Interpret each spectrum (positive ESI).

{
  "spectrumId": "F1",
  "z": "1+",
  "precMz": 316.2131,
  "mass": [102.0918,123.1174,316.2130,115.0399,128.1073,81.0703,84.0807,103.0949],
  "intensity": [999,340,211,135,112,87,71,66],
  "label": ["C5H12NO+","C9H15+","C16H30NO5+ (precursor)","C5H7O3+","C7H14NO+","C6H9+","C5H10N+",""]
}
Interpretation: C16H30NO5+; most likely C16H29NO5 as [M+H]+. No structure assigned. Class: Fatty Acyls. (p = 0.92). RT = 2.3 min.
Possible structures for C16H29NO5 [M+H]+ (probability): COC(=O)CCC(=O)OCCN1C(C)(C)CC(O)CC1(C)C 0.11; CC1(C)CC(OC(=O)CCCC(=O)O)CC(C)(C)N1CCO (in silico) 0.03; COC(=O)CCC(=O)OC1CC(C)(C)N(CCO)C(C)(C)C1 (in silico) 0.03; none of these 0.83

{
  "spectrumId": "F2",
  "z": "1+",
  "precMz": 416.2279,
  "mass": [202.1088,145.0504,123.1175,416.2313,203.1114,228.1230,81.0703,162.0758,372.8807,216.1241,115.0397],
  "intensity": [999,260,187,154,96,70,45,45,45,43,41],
  "label": ["C9H16NO4+","C6H9O4+","C9H15+","C20H34NO8+ (precursor)","","C11H18NO4+","C6H9+","C6H12NO4+","","C10H18NO4+","C5H7O3+"]
}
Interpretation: C20H34NO8+; most likely C20H33NO8 as [M+H]+. No structure assigned. (p = 0.92). RT = 2.9 min.
Possible structures for C20H33NO8 [M+H]+ (probability): COC(=O)CCC(=O)OC1CC(C)(C)N(CCOC(=O)CCC(=O)O)C(C)(C)C1 (in silico) 0.21; none of these 0.79

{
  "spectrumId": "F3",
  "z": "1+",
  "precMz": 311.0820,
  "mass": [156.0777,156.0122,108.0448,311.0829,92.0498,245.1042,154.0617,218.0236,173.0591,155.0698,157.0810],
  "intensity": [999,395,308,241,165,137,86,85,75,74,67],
  "label": ["C6H10N3O2+","C6H6NO2S+","C6H6NO+","C12H15N4O4S+ (precursor)","C6H6N+","C12H13N4O2+","C6H8N3O2+","C6H8N3O4S+","","",""]
}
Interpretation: Composition C12H15N4O4S+; not identified further. Class: Benzene and substituted derivatives. (p = 1.00). RT = 3.8 min

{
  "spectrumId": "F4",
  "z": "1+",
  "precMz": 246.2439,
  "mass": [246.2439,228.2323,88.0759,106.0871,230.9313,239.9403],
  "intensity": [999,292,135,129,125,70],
  "label": ["C14H32NO2+ (precursor)","C14H30NO+","C4H10NO+","C4H12NO2+","",""]
}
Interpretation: Composition C14H32NO2+; not identified further. (p = 0.96). RT = 4.5 min.
Possible structures (probability): 2-[decyl(2-hydroxyethyl)amino]ethanol, CCCCCCCCCCN(CCO)CCO as [M+H]+ 0.46; Myristic acid, CCCCCCCCCCCCCC(=O)O as [M+NH4]+ 0.10; none of these 0.44

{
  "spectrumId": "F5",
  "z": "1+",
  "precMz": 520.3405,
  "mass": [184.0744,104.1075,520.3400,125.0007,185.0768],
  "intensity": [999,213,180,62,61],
  "label": ["C5H15NO4P+","C5H14NO+","C26H51NO7P+ (precursor)","C2H6O4P+",""]
}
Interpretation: [M+H]+ of LPC 18:2, C26H50NO7P (rule-based lipid annotation). RT = 6.2 min

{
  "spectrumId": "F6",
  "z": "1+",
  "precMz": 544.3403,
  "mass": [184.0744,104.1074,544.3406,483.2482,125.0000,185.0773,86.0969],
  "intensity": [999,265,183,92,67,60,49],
  "label": ["C5H15NO4P+","C5H14NO+","C28H51NO7P+ (precursor)","","C2H6O4P+","","C5H12N+"]
}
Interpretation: lysophosphatidylcholine; LPC 20:4; C28H50NO7P; [M+H]+. RT = 6.2 min

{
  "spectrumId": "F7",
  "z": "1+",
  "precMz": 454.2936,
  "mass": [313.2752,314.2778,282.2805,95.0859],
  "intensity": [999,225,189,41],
  "label": ["C19H37O3+","","C18H36NO+","C7H11+"]
}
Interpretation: Level 3: LPE 16:0 | C21H44NO7P | [M+H]+. The spectrum gives chain length, not branching or attachment site. RT = 6.4 min

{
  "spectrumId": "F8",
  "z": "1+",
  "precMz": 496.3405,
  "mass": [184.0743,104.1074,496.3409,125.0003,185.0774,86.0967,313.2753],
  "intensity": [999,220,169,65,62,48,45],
  "label": ["C5H15NO4P+","C5H14NO+","C24H51NO7P+ (precursor)","C2H6O4P+","","C5H12N+","C19H37O3+"]
}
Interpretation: Fragments are those of a lysophosphatidylcholine. Mass fits LPC 16:0, C24H50NO7P, as [M+H]+. RT = 6.4 min

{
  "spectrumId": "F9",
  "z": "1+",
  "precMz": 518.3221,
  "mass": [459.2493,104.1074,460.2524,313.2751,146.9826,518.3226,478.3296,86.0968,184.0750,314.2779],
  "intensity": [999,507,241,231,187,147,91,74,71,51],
  "label": ["C21H41NaO7P+","C5H14NO+","","C19H37O3+","C2H5NaO4P+","","","C5H12N+","",""]
}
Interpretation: Level 3: C24H50NO7P | [M+Na]+ | LPC 16:0 or isomer. Branching and the place of the chain on the backbone are not determined. Class: lysophosphatidylcholine. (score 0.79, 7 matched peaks). RT = 6.4 min

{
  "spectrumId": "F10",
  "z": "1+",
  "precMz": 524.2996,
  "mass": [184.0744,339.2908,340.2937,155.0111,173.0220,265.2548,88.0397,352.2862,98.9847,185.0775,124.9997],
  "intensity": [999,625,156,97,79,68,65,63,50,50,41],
  "label": ["C5H15NO4P+","C21H39O3+","","C3H8O5P+","C3H10O6P+","C18H33O+","C3H6NO2+","C21H38NO3+","H4O4P+","","C2H6O4P+"]
}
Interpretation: Lipid LPS 18:1 (C24H46NO9P, [M+H]+); chains and positions are not fixed. (p = 0.99). RT = 6.4 min

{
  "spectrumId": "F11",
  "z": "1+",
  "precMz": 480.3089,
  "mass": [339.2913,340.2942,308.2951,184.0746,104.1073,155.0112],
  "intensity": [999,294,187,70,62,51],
  "label": ["C21H39O3+","","C20H38NO+","C5H15NO4P+","C5H14NO+","C3H8O5P+"]
}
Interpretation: Composition C23H47NO7P+; not identified further. Class: Glycerophospholipids. (p = 1.00). RT = 6.5 min

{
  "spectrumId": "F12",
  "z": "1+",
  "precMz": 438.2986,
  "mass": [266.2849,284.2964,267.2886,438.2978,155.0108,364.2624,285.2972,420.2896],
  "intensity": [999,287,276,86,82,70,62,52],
  "label": ["C18H36N+","C18H38NO+","","C21H45NO6P+ (precursor)","C3H8O5P+","C18H39NO4P+","","C21H43NO5P+"]
}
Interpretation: [M+H]+ of C21H44NO6P. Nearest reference: LPE O-16:1; the fit is partial. The chain is known only by its carbons and double bonds. Class: ether lysophosphatidylethanolamine. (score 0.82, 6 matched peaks). RT = 6.5 min

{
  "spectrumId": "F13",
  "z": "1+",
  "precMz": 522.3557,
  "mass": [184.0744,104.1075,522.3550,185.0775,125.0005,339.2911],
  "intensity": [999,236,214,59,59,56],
  "label": ["C5H15NO4P+","C5H14NO+","C26H53NO7P+ (precursor)","","C2H6O4P+","C21H39O3+"]
}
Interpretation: Fragments are those of a lysophosphatidylcholine. Mass fits LPC 18:1, C26H52NO7P, as [M+H]+. The chain is known only by its carbons and double bonds. RT = 6.6 min

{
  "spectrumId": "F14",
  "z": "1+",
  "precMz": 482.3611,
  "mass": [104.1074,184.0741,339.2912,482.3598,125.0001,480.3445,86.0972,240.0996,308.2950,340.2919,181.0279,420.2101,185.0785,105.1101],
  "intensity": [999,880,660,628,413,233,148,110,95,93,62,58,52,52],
  "label": ["C5H14NO+","C5H15NO4P+","","C24H53NO6P+ (precursor)","C2H6O4P+","","C5H12N+","","","","","","",""]
}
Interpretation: C24H52NO6P, [M+H]+: LPC O-16:0 or an isomer (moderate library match). Class: ether lysophosphatidylcholine. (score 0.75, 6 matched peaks). RT = 6.6 min

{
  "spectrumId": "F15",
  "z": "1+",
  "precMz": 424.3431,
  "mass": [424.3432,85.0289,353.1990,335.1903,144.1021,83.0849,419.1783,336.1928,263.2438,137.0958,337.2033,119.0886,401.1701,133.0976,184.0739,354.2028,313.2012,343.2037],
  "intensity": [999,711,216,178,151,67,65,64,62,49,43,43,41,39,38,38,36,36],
  "label": ["C25H46NO4+ (precursor)","C4H5O2+","","","C7H14NO2+","C6H11+","","","","C9H13O+","","","","","","","",""]
}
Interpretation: Composition C25H46NO4+; not identified further. Class: Fatty Acyls. (p = 0.98). RT = 6.6 min

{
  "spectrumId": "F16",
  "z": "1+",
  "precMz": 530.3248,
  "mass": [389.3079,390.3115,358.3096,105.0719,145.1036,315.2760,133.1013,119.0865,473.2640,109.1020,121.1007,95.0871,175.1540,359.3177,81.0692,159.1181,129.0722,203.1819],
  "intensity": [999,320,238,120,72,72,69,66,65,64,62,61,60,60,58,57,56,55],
  "label": ["C25H41O3+","","","","","","C10H13+","C9H11+","","C8H13+","C9H13+","","","C21H43O4+","C6H9+","C12H15+","",""]
}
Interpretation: LPE 22:4, C27H48NO7P, [M+H]+; lysophosphatidylethanolamine by its class-specific fragments. RT = 6.6 min

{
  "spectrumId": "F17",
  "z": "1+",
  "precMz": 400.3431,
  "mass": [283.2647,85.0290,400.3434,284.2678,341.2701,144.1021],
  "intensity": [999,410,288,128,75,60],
  "label": ["C18H35O2+","C4H5O2+","C23H46NO4+ (precursor)","","C20H37O4+","C7H14NO2+"]
}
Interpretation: Lipid: CAR 16:0 (C23H45NO4, [M+H]+). RT = 6.8 min

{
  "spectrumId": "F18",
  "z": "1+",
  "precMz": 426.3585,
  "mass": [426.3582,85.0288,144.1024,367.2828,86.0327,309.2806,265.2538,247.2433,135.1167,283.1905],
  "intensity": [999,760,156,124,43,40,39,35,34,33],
  "label": ["C25H48NO4+ (precursor)","C4H5O2+","C7H14NO2+","","","C20H37O2+","C18H33O+","C18H31+","C10H15+","C16H27O4+"]
}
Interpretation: Composition C25H48NO4+; not identified further. Class: Fatty Acyls. (p = 1.00). RT = 7.0 min

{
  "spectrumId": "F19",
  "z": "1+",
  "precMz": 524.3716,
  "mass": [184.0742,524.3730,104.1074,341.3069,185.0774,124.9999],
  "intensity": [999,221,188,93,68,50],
  "label": ["C5H15NO4P+","C26H55NO7P+ (precursor)","C5H14NO+","C21H41O3+","","C2H6O4P+"]
}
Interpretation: Level 3: LPC 18:0 | C26H54NO7P | [M+H]+. RT = 7.0 min

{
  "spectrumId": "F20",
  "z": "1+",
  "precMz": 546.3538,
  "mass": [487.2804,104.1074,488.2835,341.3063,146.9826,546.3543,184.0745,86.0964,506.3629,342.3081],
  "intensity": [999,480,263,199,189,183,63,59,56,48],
  "label": ["C23H45NaO7P+","C5H14NO+","","C21H41O3+","C2H5NaO4P+","","","C5H12N+","",""]
}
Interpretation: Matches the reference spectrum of LPC 18:0: C26H54NO7P, ion [M+Na]+. The spectrum gives chain length, not branching or attachment site. (lysophosphatidylcholine). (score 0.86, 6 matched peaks). RT = 7.0 min

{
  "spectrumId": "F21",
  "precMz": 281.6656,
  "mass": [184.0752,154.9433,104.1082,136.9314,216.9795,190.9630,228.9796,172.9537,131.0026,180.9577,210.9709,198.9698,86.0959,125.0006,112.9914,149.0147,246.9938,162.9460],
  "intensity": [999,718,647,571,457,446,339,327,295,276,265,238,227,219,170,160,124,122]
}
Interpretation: Not annotated. RT = 7.1 min

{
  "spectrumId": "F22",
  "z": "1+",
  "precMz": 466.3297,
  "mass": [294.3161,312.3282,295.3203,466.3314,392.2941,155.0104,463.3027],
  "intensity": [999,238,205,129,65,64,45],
  "label": ["C20H40N+","C20H42NO+","","C23H49NO6P+ (precursor)","C20H43NO4P+","C3H8O5P+",""]
}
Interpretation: C23H49NO6P+; most likely C23H48NO6P as [M+H]+. No structure assigned. Class: Glycerophospholipids. (p = 0.98). RT = 7.2 min.
Possible structures for C23H48NO6P [M+H]+ (probability): CCCCCCCCC=CCCCCCCCCNCCOP(=O)(O)OCC(O)CO (in silico) 0.09; none of these 0.91

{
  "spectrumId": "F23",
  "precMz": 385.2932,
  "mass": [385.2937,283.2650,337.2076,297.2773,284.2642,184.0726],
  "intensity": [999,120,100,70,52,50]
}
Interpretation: No annotation. RT = 7.3 min

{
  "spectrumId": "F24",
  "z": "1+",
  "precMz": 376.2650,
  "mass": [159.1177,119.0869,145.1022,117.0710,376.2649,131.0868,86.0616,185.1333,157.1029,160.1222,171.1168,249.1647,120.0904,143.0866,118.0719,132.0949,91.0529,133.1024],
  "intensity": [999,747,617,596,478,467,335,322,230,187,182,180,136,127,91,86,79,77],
  "label": ["C12H15+","C9H11+","C11H13+","C9H9+","C26H34NO+ (precursor)","C10H11+","","C14H17+","","","C13H15+","C19H21+","","C11H11+","","","","C10H13+"]
}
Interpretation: Composition C26H34NO+; not identified further. (p = 0.96). RT = 7.4 min

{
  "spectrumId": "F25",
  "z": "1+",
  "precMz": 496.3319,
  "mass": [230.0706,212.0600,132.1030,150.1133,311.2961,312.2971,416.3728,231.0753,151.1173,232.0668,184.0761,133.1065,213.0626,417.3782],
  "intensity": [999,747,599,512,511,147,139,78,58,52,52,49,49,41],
  "label": ["C6H16NO6S+","C6H14NO5S+","C6H14NO2+","C6H16NO3+","C20H39O2+","","","","","","C12H10NO+","","",""]
}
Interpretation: C24H50NO7S+; most likely C24H49NO7S as [M+H]+. No structure assigned. (p = 0.93). RT = 7.5 min.
Possible structures for C24H49NO7S [M+H]+ (probability): CCCCCCCCCCCCCCCCCC(=O)OCCN(CCO)CCOS(=O)(=O)O (in silico) 0.21; none of these 0.79

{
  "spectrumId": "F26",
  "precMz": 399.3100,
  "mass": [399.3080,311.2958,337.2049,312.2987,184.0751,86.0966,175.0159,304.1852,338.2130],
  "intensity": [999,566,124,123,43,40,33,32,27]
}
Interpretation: Unknown. RT = 7.6 min

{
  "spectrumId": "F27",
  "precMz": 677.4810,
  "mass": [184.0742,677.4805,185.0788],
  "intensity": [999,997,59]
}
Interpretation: Not annotated. RT = 7.8 min

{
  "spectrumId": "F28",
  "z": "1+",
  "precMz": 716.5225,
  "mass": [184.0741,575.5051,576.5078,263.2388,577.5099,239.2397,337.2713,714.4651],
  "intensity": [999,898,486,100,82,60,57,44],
  "label": ["C5H15NO4P+","C37H67O4+","","C18H31O+","","","",""]
}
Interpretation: Composition C39H75NO8P+; not identified further. Class: Glycerophospholipids. (p = 1.00). RT = 8.2 min

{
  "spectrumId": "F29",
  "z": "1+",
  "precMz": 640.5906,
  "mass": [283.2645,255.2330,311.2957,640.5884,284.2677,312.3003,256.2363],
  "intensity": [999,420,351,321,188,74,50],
  "label": ["C18H35O2+","C16H31O2+","C20H39O2+","C39H78NO5+ (precursor)","","",""]
}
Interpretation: Best ion formula, uncertain: C39H78NO5+. RT = 8.3 min

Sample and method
Organism or sample type: Mus musculus
Acquired on: impact
Study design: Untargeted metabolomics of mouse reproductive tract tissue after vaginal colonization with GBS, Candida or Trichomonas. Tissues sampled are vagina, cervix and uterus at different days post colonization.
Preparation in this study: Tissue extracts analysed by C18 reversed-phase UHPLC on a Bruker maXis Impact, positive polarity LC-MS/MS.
Material: cervix
Method: C18 RP-UHPLC positive maXis Impact
Treatment: Trichomonas colonization
